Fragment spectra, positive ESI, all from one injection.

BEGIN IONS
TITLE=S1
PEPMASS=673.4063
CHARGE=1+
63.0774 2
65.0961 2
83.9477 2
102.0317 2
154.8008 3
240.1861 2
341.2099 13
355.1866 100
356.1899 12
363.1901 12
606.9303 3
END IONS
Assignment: No annotation. tR 372 s.

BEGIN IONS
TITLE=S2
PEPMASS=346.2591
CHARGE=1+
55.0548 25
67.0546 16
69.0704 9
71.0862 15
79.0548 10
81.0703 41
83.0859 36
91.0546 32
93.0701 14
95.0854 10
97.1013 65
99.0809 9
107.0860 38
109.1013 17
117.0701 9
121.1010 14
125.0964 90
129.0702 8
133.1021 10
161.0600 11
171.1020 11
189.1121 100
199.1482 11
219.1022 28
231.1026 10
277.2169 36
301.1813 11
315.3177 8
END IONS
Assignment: Composition C18H36NO5+; not identified further. tR 351 s.
Assigned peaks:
  m/z 55.0548 C4H7+
  m/z 67.0546 C5H7+
  m/z 69.0704 C5H9+
  m/z 71.0862 C5H11+
  m/z 79.0548 C6H7+
  m/z 81.0703 C6H9+
  m/z 83.0859 C6H11+
  m/z 91.0546 C7H7+
  m/z 93.0701 C7H9+
  m/z 95.0854 C7H11+
  m/z 97.1013 C7H13+
  m/z 99.0809 C6H11O+
  m/z 107.0860 C8H11+
  m/z 109.1013 C8H13+
  m/z 117.0701 C9H9+
  m/z 121.1010 C9H13+
  m/z 125.0964 C8H13O+
  m/z 129.0702 C10H9+
  m/z 133.1021 C10H13+
  m/z 161.0600 C10H9O2+
  m/z 171.1020 C9H15O3+
  m/z 189.1121 C9H17O4+
  m/z 199.1482 C15H19+

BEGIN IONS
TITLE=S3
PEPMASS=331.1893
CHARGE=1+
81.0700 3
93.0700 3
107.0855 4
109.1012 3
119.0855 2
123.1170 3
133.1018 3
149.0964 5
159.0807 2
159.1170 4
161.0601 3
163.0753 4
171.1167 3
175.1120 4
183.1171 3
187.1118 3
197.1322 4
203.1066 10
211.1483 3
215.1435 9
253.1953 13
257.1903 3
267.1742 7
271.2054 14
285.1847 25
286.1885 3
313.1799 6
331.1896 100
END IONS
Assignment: Level 3: related to the [M+H-H2O]+ ion of 7-hydroxy-1,4a-dimethyl-9-oxo-7-propan-2-yl-2,3,4,4b,5,6,10,10a-octahydrophenanthrene-1-carboxylic acid, CC(C)C1(O)C=C2C(=O)CC3C(C)(C(=O)O)CCCC3(C)C2CC1, with +O -H2 (+13.9793 Da). That gives C20H27O4+. The link is tentative. tR 344 s.
Assigned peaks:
  m/z 81.0700 C6H9+
  m/z 93.0700 C7H9+
  m/z 107.0855 C8H11+
  m/z 109.1012 C8H13+
  m/z 119.0855 C9H11+
  m/z 123.1170 C9H15+
  m/z 133.1018 C10H13+
  m/z 149.0964 C10H13O+
  m/z 159.0807 C11H11O+
  m/z 159.1170 C12H15+
  m/z 161.0601 C10H9O2+
  m/z 163.0753 C10H11O2+
  m/z 175.1120 C12H15O+
  m/z 187.1118 C13H15O+
  m/z 197.1322 C15H17+
  m/z 203.1066 C13H15O2+
  m/z 211.1483 C16H19+
  m/z 215.1435 C15H19O+
  m/z 253.1953 C19H25+ loss of CH2O4
  m/z 257.1903 C18H25O+ loss of C2H2O3
  m/z 267.1742 C19H23O+ loss of CH2O2 + H2O
  m/z 285.1847 C19H25O2+ loss of CH2O2
  m/z 313.1799 C20H25O3+ loss of H2O
  m/z 331.1896 precursor

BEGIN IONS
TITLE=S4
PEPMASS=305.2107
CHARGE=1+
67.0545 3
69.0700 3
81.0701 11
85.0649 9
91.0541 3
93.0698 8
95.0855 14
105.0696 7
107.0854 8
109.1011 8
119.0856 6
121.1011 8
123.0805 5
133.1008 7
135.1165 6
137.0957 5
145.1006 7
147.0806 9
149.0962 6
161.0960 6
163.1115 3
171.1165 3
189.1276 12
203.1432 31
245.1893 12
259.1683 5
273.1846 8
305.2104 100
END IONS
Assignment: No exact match. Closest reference: FA 18:4;O ([M+H-H2O]+ 275.2006), shifted by +30.0106 (+CH2O). Ion formula C19H29O3+. Treat the relationship as a lead only. tR 353 s.
Assigned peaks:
  m/z 67.0545 C5H7+
  m/z 69.0700 C5H9+
  m/z 81.0701 C6H9+
  m/z 85.0649 C5H9O+
  m/z 91.0541 C7H7+
  m/z 93.0698 C7H9+
  m/z 95.0855 C7H11+
  m/z 105.0696 C8H9+
  m/z 107.0854 C8H11+
  m/z 109.1011 C8H13+
  m/z 119.0856 C9H11+
  m/z 121.1011 C9H13+
  m/z 123.0805 C8H11O+
  m/z 133.1008 C10H13+
  m/z 135.1165 C10H15+
  m/z 137.0957 C9H13O+
  m/z 145.1006 C11H13+
  m/z 147.0806 C10H11O+
  m/z 149.0962 C10H13O+
  m/z 161.0960 C11H13O+
  m/z 163.1115 C11H15O+
  m/z 171.1165 C13H15+
  m/z 189.1276 C13H17O+
  m/z 203.1432 C14H19O+
  m/z 305.2104 precursor

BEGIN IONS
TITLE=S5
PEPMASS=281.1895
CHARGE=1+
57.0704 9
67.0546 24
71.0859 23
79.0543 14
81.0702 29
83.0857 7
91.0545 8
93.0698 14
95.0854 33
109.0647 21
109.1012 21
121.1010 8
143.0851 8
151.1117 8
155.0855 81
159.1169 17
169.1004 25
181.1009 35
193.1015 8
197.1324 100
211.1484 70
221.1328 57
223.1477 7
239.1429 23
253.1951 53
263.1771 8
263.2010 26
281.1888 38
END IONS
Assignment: Composition C20H25O+; not identified further. Class: Prenol lipids. tR 342 s.
Assigned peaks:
  m/z 57.0704 C4H9+
  m/z 67.0546 C5H7+
  m/z 71.0859 C5H11+
  m/z 79.0543 C6H7+
  m/z 81.0702 C6H9+
  m/z 83.0857 C6H11+
  m/z 91.0545 C7H7+
  m/z 93.0698 C7H9+
  m/z 95.0854 C7H11+
  m/z 109.0647 C7H9O+
  m/z 109.1012 C8H13+
  m/z 121.1010 C9H13+
  m/z 143.0851 C11H11+
  m/z 151.1117 C10H15O+
  m/z 155.0855 C12H11+
  m/z 159.1169 C12H15+
  m/z 169.1004 C13H13+
  m/z 181.1009 C14H13+
  m/z 193.1015 C15H13+ loss of C5H12O
  m/z 197.1324 C15H17+ loss of C5H8O
  m/z 211.1484 C16H19+ loss of C4H6O
  m/z 221.1328 C17H17+ loss of C3H8O
  m/z 223.1477 C17H19+ loss of C3H6O
  m/z 239.1429 C17H19O+ loss of C3H6
  m/z 253.1951 C19H25+ loss of CO
  m/z 281.1888 precursor

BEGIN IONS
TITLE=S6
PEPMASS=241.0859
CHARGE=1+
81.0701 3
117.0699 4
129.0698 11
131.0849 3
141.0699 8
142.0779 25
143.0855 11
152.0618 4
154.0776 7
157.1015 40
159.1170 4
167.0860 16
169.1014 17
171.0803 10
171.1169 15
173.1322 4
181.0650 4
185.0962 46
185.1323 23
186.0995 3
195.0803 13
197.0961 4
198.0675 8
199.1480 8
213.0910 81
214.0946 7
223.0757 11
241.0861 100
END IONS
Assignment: Composition C15H13O3+; not identified further. tR 340 s.
Assigned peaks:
  m/z 117.0699 C9H9+
  m/z 129.0698 C10H9+
  m/z 141.0699 C11H9+
  m/z 142.0779 C11H10+•
  m/z 143.0855 C11H11+ loss of C4H2O3
  m/z 157.1015 C12H13+ loss of C3O3
  m/z 167.0860 C13H11+ loss of C2H2O3
  m/z 169.1014 C13H13+ loss of C2O3
  m/z 171.0803 C12H11O+ loss of C3H2O2
  m/z 181.0650 C13H9O+ loss of C2H4O2
  m/z 185.0962 C13H13O+ loss of C2O2
  m/z 195.0803 C14H11O+ loss of CH2O2
  m/z 197.0961 C14H13O+ loss of CO2
  m/z 213.0910 C14H13O2+ loss of CO
  m/z 223.0757 C15H11O2+ loss of H2O
  m/z 241.0861 precursor

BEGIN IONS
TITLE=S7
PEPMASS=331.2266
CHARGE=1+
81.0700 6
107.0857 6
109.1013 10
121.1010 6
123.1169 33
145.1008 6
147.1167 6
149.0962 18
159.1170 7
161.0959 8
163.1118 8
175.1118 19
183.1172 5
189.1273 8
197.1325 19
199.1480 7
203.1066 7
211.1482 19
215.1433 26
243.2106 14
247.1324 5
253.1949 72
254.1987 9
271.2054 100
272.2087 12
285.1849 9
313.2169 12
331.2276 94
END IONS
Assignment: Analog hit: 7-hydroxy-1,4a-dimethyl-9-oxo-7-propan-2-yl-2,3,4,4b,5,6,10,10a-octahydrophenanthrene-1-carboxylic acid | CC(C)C1(O)C=C2C(=O)CC3C(C)(C(=O)O)CCCC3(C)C2CC1 | [M+H-H2O]+ | delta +14.0157 | +CH2. Ion formula C21H31O3+. Probably one more CH2 (methylated form or homolog); the site is not known. The scaffold is a hypothesis. tR 347 s.
Assigned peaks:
  m/z 81.0700 C6H9+
  m/z 107.0857 C8H11+
  m/z 109.1013 C8H13+
  m/z 121.1010 C9H13+
  m/z 123.1169 C9H15+
  m/z 145.1008 C11H13+
  m/z 147.1167 C11H15+
  m/z 149.0962 C10H13O+
  m/z 159.1170 C12H15+
  m/z 161.0959 C11H13O+
  m/z 163.1118 C11H15O+
  m/z 175.1118 C12H15O+
  m/z 189.1273 C13H17O+
  m/z 197.1325 C15H17+
  m/z 199.1480 C15H19+
  m/z 211.1482 C16H19+
  m/z 215.1433 C15H19O+
  m/z 243.2106 C18H27+ loss of C3H4O3
  m/z 247.1324 C15H19O3+ loss of C6H12
  m/z 253.1949 C19H25+ loss of C2H6O3
  m/z 271.2054 C19H27O+ loss of C2H4O2
  m/z 285.1849 C19H25O2+ loss of C2H6O
  m/z 313.2169 C21H29O2+ loss of H2O
  m/z 331.2276 precursor

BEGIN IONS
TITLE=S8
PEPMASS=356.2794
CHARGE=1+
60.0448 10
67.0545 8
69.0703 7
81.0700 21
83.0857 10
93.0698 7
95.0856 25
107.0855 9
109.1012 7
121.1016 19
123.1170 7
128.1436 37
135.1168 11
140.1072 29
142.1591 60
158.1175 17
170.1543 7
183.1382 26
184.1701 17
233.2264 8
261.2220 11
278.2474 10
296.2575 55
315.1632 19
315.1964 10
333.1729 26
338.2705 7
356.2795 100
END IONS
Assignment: Ion C20H38NO4+, likely [M+H]+ of C20H37NO4; structure open. tR 360 s.
Assigned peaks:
  m/z 60.0448 C2H6NO+
  m/z 67.0545 C5H7+
  m/z 69.0703 C5H9+
  m/z 81.0700 C6H9+
  m/z 83.0857 C6H11+
  m/z 93.0698 C7H9+
  m/z 95.0856 C7H11+
  m/z 107.0855 C8H11+
  m/z 109.1012 C8H13+
  m/z 121.1016 C9H13+
  m/z 123.1170 C9H15+
  m/z 128.1436 C8H18N+
  m/z 135.1168 C10H15+
  m/z 140.1072 C8H14NO+
  m/z 142.1591 C9H20N+
  m/z 158.1175 C8H16NO2+
  m/z 170.1543 C10H20NO+
  m/z 183.1382 C11H19O2+
  m/z 184.1701 C11H22NO+
  m/z 233.2264 C17H29+
  m/z 261.2220 C18H29O+ loss of C2H9NO3
  m/z 278.2474 C18H32NO+ loss of C2H6O3
  m/z 296.2575 C18H34NO2+ loss of C2H4O2
  m/z 356.2795 precursor

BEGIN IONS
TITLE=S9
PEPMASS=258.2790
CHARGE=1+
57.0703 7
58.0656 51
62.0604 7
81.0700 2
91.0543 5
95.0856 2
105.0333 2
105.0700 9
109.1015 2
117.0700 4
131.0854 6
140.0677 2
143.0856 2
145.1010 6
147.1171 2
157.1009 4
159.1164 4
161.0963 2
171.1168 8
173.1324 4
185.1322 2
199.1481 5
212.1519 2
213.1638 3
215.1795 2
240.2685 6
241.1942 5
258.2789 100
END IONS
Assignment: Composition C16H36NO+; not identified further. tR 371 s.
Assigned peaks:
  m/z 57.0703 C4H9+
  m/z 58.0656 C3H8N+
  m/z 62.0604 C2H8NO+
  m/z 95.0856 C7H11+
  m/z 240.2685 C16H34N+ loss of H2O
  m/z 258.2789 precursor

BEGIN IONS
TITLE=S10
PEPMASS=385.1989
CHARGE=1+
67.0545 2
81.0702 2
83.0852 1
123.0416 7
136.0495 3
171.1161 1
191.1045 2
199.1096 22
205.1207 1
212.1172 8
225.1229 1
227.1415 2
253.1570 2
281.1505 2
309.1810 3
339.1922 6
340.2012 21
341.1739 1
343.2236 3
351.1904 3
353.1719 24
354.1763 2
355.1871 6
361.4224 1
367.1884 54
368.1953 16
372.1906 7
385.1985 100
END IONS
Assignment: Ion C21H30NaO5+, likely [M+Na]+ of C21H30O5; structure open. tR 330 s.
Assigned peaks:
  m/z 123.0416 C5H8NaO2+
  m/z 199.1096 C12H16NaO+
  m/z 212.1172 C13H17NaO+•
  m/z 339.1922 C20H28NaO3+ loss of CH2O2
  m/z 340.2012 C20H29NaO3+•
  m/z 353.1719 C20H26NaO4+ loss of CH4O
  m/z 355.1871 C20H28NaO4+ loss of CH2O
  m/z 367.1884 C21H28NaO4+ loss of H2O
  m/z 368.1953 C21H29NaO4+•
  m/z 372.1906 C20H29NaO5+•
  m/z 385.1985 precursor

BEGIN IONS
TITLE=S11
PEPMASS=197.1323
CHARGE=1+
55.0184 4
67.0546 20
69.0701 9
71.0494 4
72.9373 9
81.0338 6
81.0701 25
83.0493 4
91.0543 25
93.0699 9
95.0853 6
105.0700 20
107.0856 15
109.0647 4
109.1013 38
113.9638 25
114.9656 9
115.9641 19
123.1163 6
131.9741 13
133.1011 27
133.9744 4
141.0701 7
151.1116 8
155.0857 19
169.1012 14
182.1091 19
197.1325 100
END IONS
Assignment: Composition C15H17+; not identified further. tR 349 s.
Assigned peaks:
  m/z 67.0546 C5H7+
  m/z 69.0701 C5H9+
  m/z 81.0701 C6H9+
  m/z 91.0543 C7H7+
  m/z 93.0699 C7H9+
  m/z 95.0853 C7H11+
  m/z 105.0700 C8H9+ loss of C7H8
  m/z 107.0856 C8H11+ loss of C7H6
  m/z 109.1013 C8H13+ loss of C7H4
  m/z 133.1011 C10H13+ loss of C5H4
  m/z 141.0701 C11H9+ loss of C4H8
  m/z 155.0857 C12H11+ loss of C3H6
  m/z 169.1012 C13H13+ loss of C2H4
  m/z 182.1091 C14H14+•
  m/z 197.1325 precursor

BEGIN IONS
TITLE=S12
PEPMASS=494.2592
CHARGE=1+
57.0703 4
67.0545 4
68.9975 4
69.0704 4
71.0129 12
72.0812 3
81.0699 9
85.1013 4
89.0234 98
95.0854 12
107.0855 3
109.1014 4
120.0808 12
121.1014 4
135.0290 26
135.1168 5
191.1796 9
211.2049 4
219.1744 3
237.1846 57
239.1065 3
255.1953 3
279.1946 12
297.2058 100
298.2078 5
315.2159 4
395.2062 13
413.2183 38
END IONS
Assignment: Ion C22H40NO11+, likely [M+NH4]+ of C22H36O11; structure open. Class: Carboxylic acids and derivatives. tR 347 s.
Assigned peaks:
  m/z 57.0703 C4H9+
  m/z 68.9975 C3HO2+
  m/z 69.0704 C5H9+
  m/z 71.0129 C3H3O2+
  m/z 81.0699 C6H9+
  m/z 85.1013 C6H13+
  m/z 89.0234 C3H5O3+
  m/z 95.0854 C7H11+
  m/z 135.0290 C4H7O5+
  m/z 135.1168 C10H15+
  m/z 191.1796 C14H23+
  m/z 211.2049 C14H27O+
  m/z 237.1846 C15H25O2+
  m/z 279.1946 C17H27O3+
  m/z 297.2058 C17H29O4+
  m/z 395.2062 C21H31O7+ loss of CH9NO4
  m/z 413.2183 C21H33O8+ loss of CH7NO3

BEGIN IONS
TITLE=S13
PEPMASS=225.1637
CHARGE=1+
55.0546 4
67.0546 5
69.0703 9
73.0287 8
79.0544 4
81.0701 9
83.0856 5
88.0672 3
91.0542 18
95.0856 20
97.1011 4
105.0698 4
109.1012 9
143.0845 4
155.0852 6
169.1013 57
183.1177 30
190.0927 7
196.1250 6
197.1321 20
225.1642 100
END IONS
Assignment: Composition C17H21+; not identified further. tR 370 s.
Assigned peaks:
  m/z 55.0546 C4H7+
  m/z 67.0546 C5H7+
  m/z 69.0703 C5H9+
  m/z 79.0544 C6H7+
  m/z 81.0701 C6H9+
  m/z 83.0856 C6H11+
  m/z 91.0542 C7H7+
  m/z 95.0856 C7H11+
  m/z 97.1011 C7H13+
  m/z 105.0698 C8H9+
  m/z 109.1012 C8H13+
  m/z 143.0845 C11H11+ loss of C6H10
  m/z 155.0852 C12H11+ loss of C5H10
  m/z 169.1013 C13H13+ loss of C4H8
  m/z 183.1177 C14H15+ loss of C3H6
  m/z 196.1250 C15H16+•
  m/z 197.1321 C15H17+ loss of C2H4
  m/z 225.1642 precursor

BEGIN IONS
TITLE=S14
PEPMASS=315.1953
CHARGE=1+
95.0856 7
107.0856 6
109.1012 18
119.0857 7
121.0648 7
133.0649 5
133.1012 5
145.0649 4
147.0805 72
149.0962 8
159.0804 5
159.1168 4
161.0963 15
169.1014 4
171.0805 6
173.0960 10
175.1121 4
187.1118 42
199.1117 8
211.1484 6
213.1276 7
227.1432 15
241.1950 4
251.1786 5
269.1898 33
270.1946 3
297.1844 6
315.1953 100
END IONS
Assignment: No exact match. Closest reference: 12-Hydroxyabietic acid, CC(C)C1=CC2=CCC3C(C)(C(=O)O)CCCC3(C)C2CC1O ([M+H-H2O]+ 301.2162), shifted by +13.9793 (+O -H2). Ion formula C20H27O3+. The link is tentative. tR 330 s.
Assigned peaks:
  m/z 95.0856 C7H11+
  m/z 107.0856 C8H11+
  m/z 109.1012 C8H13+
  m/z 119.0857 C9H11+
  m/z 121.0648 C8H9O+
  m/z 133.0649 C9H9O+
  m/z 133.1012 C10H13+
  m/z 145.0649 C10H9O+
  m/z 147.0805 C10H11O+
  m/z 149.0962 C10H13O+
  m/z 159.0804 C11H11O+
  m/z 159.1168 C12H15+
  m/z 161.0963 C11H13O+
  m/z 169.1014 C13H13+
  m/z 171.0805 C12H11O+
  m/z 173.0960 C12H13O+
  m/z 175.1121 C12H15O+
  m/z 187.1118 C13H15O+
  m/z 199.1117 C14H15O+
  m/z 211.1484 C16H19+
  m/z 213.1276 C15H17O+
  m/z 227.1432 C16H19O+ loss of C4H8O2
  m/z 241.1950 C18H25+ loss of C2H2O3
  m/z 269.1898 C19H25O+ loss of CH2O2
  m/z 315.1953 precursor

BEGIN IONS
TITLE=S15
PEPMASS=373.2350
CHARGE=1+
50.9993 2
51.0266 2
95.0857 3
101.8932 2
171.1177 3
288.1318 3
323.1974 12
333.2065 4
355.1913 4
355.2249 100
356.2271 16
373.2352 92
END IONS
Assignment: Ion C21H34NaO4+, likely [M+Na]+ of C21H34O4; structure open. tR 340 s.
Assigned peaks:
  m/z 355.2249 C21H32NaO3+ loss of H2O
  m/z 373.2352 precursor

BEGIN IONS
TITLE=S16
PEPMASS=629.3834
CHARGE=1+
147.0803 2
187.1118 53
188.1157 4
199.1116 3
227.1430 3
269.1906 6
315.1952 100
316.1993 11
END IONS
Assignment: Composition C40H53O6+; not identified further. Class: Prenol lipids. tR 365 s.
Assigned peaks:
  m/z 187.1118 C13H15O+
  m/z 269.1906 C19H25O+
  m/z 315.1952 C20H27O3+

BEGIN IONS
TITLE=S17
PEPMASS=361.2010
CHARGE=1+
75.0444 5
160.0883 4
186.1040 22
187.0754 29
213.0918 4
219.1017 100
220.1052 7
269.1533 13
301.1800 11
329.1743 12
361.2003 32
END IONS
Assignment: Composition C21H29O5+; not identified further. tR 339 s.
Assigned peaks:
  m/z 75.0444 C3H7O2+
  m/z 186.1040 C13H14O+•
  m/z 187.0754 C12H11O2+
  m/z 219.1017 C13H15O3+
  m/z 269.1533 C18H21O2+ loss of C3H8O3
  m/z 301.1800 C19H25O3+ loss of C2H4O2
  m/z 329.1743 C20H25O4+ loss of CH4O
  m/z 361.2003 precursor

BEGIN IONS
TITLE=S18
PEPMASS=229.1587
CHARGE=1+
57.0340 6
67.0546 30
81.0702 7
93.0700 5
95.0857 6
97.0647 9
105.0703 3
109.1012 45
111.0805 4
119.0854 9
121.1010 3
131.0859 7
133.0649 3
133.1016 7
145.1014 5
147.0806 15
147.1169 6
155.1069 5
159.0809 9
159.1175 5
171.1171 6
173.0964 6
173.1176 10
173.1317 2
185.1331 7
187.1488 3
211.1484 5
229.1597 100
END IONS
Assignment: Composition C16H21O+; not identified further. tR 363 s.
Assigned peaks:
  m/z 57.0340 C3H5O+
  m/z 67.0546 C5H7+
  m/z 81.0702 C6H9+
  m/z 93.0700 C7H9+
  m/z 95.0857 C7H11+
  m/z 97.0647 C6H9O+
  m/z 105.0703 C8H9+
  m/z 109.1012 C8H13+
  m/z 111.0805 C7H11O+
  m/z 119.0854 C9H11+
  m/z 121.1010 C9H13+
  m/z 131.0859 C10H11+ loss of C6H10O
  m/z 133.0649 C9H9O+ loss of C7H12
  m/z 133.1016 C10H13+ loss of C6H8O
  m/z 145.1014 C11H13+ loss of C5H8O
  m/z 147.0806 C10H11O+ loss of C6H10
  m/z 147.1169 C11H15+ loss of C5H6O
  m/z 159.0809 C11H11O+ loss of C5H10
  m/z 159.1175 C12H15+ loss of C4H6O
  m/z 171.1171 C13H15+ loss of C3H6O
  m/z 173.0964 C12H13O+ loss of C4H8
  m/z 173.1317 C13H17+ loss of C3H4O
  m/z 185.1331 C14H17+ loss of C2H4O
  m/z 187.1488 C14H19+ loss of C2H2O
  m/z 211.1484 C16H19+ loss of H2O
  m/z 229.1597 precursor

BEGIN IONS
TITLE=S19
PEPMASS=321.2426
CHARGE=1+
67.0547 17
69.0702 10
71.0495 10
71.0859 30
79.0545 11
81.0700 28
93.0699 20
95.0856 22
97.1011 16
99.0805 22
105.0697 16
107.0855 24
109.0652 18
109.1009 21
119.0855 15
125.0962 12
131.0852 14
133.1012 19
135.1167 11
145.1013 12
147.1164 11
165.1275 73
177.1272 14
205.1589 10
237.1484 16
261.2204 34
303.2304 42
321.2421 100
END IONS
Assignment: Composition C20H33O3+; not identified further. tR 337 s.
Assigned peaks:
  m/z 67.0547 C5H7+
  m/z 69.0702 C5H9+
  m/z 71.0495 C4H7O+
  m/z 71.0859 C5H11+
  m/z 79.0545 C6H7+
  m/z 81.0700 C6H9+
  m/z 93.0699 C7H9+
  m/z 95.0856 C7H11+
  m/z 97.1011 C7H13+
  m/z 99.0805 C6H11O+
  m/z 105.0697 C8H9+
  m/z 107.0855 C8H11+
  m/z 109.0652 C7H9O+
  m/z 109.1009 C8H13+
  m/z 119.0855 C9H11+
  m/z 125.0962 C8H13O+
  m/z 131.0852 C10H11+
  m/z 133.1012 C10H13+
  m/z 135.1167 C10H15+
  m/z 145.1013 C11H13+
  m/z 147.1164 C11H15+
  m/z 165.1275 C11H17O+
  m/z 177.1272 C12H17O+
  m/z 205.1589 C14H21O+
  m/z 237.1484 C14H21O3+ loss of C6H12
  m/z 261.2204 C18H29O+ loss of C2H4O2
  m/z 321.2421 precursor

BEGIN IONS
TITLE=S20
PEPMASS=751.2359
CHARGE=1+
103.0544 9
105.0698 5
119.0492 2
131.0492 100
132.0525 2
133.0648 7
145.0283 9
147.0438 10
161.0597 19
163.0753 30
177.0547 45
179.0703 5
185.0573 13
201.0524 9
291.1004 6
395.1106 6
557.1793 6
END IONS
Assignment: Ion C40H40NaO13+, likely [M+Na]+ of C40H40O13; structure open. tR 334 s.
Assigned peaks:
  m/z 103.0544 C8H7+
  m/z 105.0698 C8H9+
  m/z 131.0492 C9H7O+
  m/z 133.0648 C9H9O+
  m/z 145.0283 C9H5O2+
  m/z 147.0438 C9H7O2+
  m/z 161.0597 C10H9O2+
  m/z 163.0753 C10H11O2+
  m/z 177.0547 C10H9O3+
  m/z 179.0703 C10H11O3+
  m/z 185.0573 C10H10NaO2+
  m/z 201.0524 C10H10NaO3+
  m/z 395.1106 C20H20NaO7+
Structure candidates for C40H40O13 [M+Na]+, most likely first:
  COc1cc(C=CC(=O)OCC=Cc2ccc(OC(COC(=O)C=Cc3ccc(O)c(OC)c3)C(O)c3ccc(O)c(OC)c3)c(OC)c2)ccc1O (in silico) 19%
  not listed 81%

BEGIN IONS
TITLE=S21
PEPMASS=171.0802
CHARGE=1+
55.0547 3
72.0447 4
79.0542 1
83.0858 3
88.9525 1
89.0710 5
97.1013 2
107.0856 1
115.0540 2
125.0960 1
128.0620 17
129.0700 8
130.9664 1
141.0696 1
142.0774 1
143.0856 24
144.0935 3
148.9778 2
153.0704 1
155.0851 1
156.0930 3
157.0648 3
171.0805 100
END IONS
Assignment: Composition C12H11O+; not identified further. tR 364 s.
Assigned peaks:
  m/z 55.0547 C4H7+
  m/z 79.0542 C6H7+ loss of C6H4O
  m/z 115.0540 C9H7+ loss of C3H4O
  m/z 128.0620 C10H8+•
  m/z 129.0700 C10H9+ loss of C2H2O
  m/z 143.0856 C11H11+ loss of CO
  m/z 153.0704 C12H9+ loss of H2O
  m/z 157.0648 C11H9O+ loss of CH2
  m/z 171.0805 precursor

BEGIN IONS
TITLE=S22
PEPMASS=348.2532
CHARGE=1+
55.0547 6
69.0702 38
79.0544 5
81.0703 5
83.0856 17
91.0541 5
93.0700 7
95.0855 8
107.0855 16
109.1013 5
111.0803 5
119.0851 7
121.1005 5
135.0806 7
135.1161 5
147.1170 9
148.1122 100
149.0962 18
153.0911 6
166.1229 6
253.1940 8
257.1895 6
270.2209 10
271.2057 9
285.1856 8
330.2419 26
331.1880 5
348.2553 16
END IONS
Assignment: Composition C21H34NO3+; not identified further. tR 371 s.
Assigned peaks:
  m/z 55.0547 C4H7+
  m/z 69.0702 C5H9+
  m/z 79.0544 C6H7+
  m/z 81.0703 C6H9+
  m/z 83.0856 C6H11+
  m/z 91.0541 C7H7+
  m/z 93.0700 C7H9+
  m/z 95.0855 C7H11+
  m/z 107.0855 C8H11+
  m/z 109.1013 C8H13+
  m/z 111.0803 C7H11O+
  m/z 119.0851 C9H11+
  m/z 121.1005 C9H13+
  m/z 135.0806 C9H11O+
  m/z 135.1161 C10H15+
  m/z 147.1170 C11H15+
  m/z 148.1122 C10H14N+
  m/z 149.0962 C10H13O+
  m/z 153.0911 C9H13O2+
  m/z 166.1229 C10H16NO+
  m/z 257.1895 C18H25O+ loss of C3H9NO2
  m/z 270.2209 C19H28N+ loss of C2H6O3
  m/z 271.2057 C19H27O+ loss of C2H7NO2
  m/z 285.1856 C19H25O2+ loss of C2H9NO
  m/z 330.2419 C21H32NO2+ loss of H2O
  m/z 348.2553 precursor

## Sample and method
Source given for the study: C57BL/6N
Mass spectrometer: Q Exactive
Extract: methanol-water (1:1)
Time: surgery
Material: rodent bedding
Method: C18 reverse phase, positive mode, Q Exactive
Latitude and longitude as deposited: 42.06 N, 87.67 W
Data set: ONR Primary - Stool
